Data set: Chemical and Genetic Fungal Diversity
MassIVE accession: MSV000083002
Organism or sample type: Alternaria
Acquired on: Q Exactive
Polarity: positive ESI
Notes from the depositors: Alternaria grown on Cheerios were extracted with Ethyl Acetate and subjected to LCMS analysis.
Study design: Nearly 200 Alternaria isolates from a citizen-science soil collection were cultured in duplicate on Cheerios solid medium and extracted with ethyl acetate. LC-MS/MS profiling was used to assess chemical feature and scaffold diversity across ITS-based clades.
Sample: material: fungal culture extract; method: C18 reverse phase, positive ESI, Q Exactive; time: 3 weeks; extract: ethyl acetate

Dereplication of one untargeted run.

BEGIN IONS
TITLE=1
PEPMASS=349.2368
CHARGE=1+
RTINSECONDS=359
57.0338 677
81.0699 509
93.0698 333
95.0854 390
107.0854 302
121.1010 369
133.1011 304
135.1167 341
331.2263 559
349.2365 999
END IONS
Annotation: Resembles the [M+H-2H2O]+ spectrum of FA 18:2;O3 (m/z 293.2111); the precursor differs by +C3H4O. Ion formula C21H33O4+. The formula is firmer than the structure.
Peaks:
349.2365 C21H33O4+ (precursor)
331.2263 C21H31O3+ (loss of H2O)
135.1167 C10H15+
133.1011 C10H13+
107.0854 C8H11+
95.0854 C7H11+
93.0698 C7H9+
81.0699 C6H9+

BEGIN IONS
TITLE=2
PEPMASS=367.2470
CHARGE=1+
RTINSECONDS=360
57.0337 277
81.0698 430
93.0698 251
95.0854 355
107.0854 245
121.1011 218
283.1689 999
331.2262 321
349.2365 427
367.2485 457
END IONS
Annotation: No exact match. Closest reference: FA 18:2;O3 ([M+H-H2O]+ 311.2217), shifted by +56.0262 (+C3H4O). That gives C21H35O5+. The scaffold is a hypothesis.
Peaks:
367.2485 C21H35O5+ (precursor)
349.2365 C21H33O4+ (loss of H2O)
331.2262 C21H31O3+ (loss of 2 H2O)
107.0854 C8H11+
95.0854 C7H11+
93.0698 C7H9+
81.0698 C6H9+

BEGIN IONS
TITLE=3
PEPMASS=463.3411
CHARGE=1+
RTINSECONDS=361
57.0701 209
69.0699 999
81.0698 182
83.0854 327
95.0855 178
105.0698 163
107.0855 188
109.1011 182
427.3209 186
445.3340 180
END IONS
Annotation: Composition C28H47O5+; not identified further. Likely class: Steroids and steroid derivatives.
Peaks:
427.3209 C28H43O3+ (loss of 2 H2O)
109.1011 C8H13+
107.0855 C8H11+
105.0698 C8H9+
95.0855 C7H11+
83.0854 C6H11+
81.0698 C6H9+
69.0699 C5H9+
57.0701 C4H9+

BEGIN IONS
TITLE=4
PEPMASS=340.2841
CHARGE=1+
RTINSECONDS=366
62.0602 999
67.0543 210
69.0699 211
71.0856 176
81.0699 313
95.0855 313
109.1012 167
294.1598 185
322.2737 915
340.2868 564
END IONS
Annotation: Level 3: related to NAE 18:2, with +O (+15.9949 Da). Ion C20H38NO3+, neutral C20H37NO3. Most simply an extra oxygen (hydroxylated or oxidized form), position undetermined. The scaffold is a hypothesis.
Peaks:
340.2868 C20H38NO3+ (precursor)
322.2737 C20H36NO2+ (loss of H2O)
109.1012 C8H13+
95.0855 C7H11+
81.0699 C6H9+
71.0856 C5H11+
69.0699 C5H9+
67.0543 C5H7+
62.0602 C2H8NO+

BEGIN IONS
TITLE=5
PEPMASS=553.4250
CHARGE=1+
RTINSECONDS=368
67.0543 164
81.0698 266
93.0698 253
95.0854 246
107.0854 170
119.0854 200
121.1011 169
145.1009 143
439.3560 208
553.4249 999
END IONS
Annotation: Composition C36H57O4+; not identified further.
Peaks:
553.4249 C36H57O4+ (precursor)
439.3560 C30H47O2+
145.1009 C11H13+
119.0854 C9H11+
107.0854 C8H11+
95.0854 C7H11+
93.0698 C7H9+
81.0698 C6H9+
67.0543 C5H7+

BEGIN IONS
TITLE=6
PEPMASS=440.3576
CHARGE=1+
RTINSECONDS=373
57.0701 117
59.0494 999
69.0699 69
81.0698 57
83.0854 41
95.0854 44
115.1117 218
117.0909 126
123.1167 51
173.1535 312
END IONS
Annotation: Ion C22H50NO7+, likely [M+NH4]+ of C22H46O7; structure open. Likely class: Organooxygen compounds.
Possible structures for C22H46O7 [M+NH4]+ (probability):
CCCCOCC(C)OCC(C)OCC(C)OCC(C)OCC(C)OCC(C)O: 44%
CCCCOC(C)COC(C)COC(C)COC(C)COC(C)COC(C)CO: 14%
CC(C)COC(C)COC(C)COC(C)COC(C)COC(C)COC(C)CO: 5%
none of these: 37%
Peaks:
173.1535 C10H21O2+
117.0909 C6H13O2+
115.1117 C7H15O+
95.0854 C7H11+
83.0854 C6H11+
81.0698 C6H9+
69.0699 C5H9+
59.0494 C3H7O+
57.0701 C4H9+

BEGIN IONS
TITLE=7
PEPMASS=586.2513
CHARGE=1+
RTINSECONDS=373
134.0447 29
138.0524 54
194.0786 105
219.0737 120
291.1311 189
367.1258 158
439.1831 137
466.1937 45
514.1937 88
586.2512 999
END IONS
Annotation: Ion C31H37N3NaO7+, likely [M+Na]+ of C31H37N3O7; structure open. Likely class: Peptidomimetics.
Possible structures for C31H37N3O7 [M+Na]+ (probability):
CC1NC(=O)C(C(C)C)OC(=O)C(Cc2ccccc2)NC(=O)C(Cc2ccccc2)OC(=O)C2CCCN2C1=O (in silico): 14%
none of these: 86%
Peaks:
586.2512 C31H37N3NaO7+ (precursor)
514.1937 C27H29N3NaO6+ (loss of C4H8O)
466.1937 C23H29N3NaO6+
439.1831 C22H28N2NaO6+
367.1258 C18H20N2NaO5+
291.1311 C13H20N2NaO4+
219.0737 C9H12N2NaO3+
194.0786 C8H13NNaO3+
138.0524 C5H9NNaO2+
134.0447 C4H8NO4+

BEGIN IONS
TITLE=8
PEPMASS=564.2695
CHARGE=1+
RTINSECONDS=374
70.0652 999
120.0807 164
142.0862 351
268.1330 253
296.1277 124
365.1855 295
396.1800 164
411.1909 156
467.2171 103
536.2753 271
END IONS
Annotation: Ion C31H38N3O7+, likely [M+H]+ of C31H37N3O7; structure open. Likely class: Peptidomimetics.
Possible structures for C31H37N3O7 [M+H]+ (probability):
CC1NC(=O)C(C(C)C)OC(=O)C(Cc2ccccc2)NC(=O)C(Cc2ccccc2)OC(=O)C2CCCN2C1=O (in silico): 18%
none of these: 82%
Peaks:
536.2753 C30H38N3O6+ (loss of CO)
467.2171 C26H31N2O6+ (loss of C5H7NO)
411.1909 C23H27N2O5+
396.1800 C23H26NO5+
365.1855 C22H25N2O3+
296.1277 C18H18NO3+
268.1330 C17H18NO2+
142.0862 C7H12NO2+
120.0807 C8H10N+
70.0652 C4H8N+
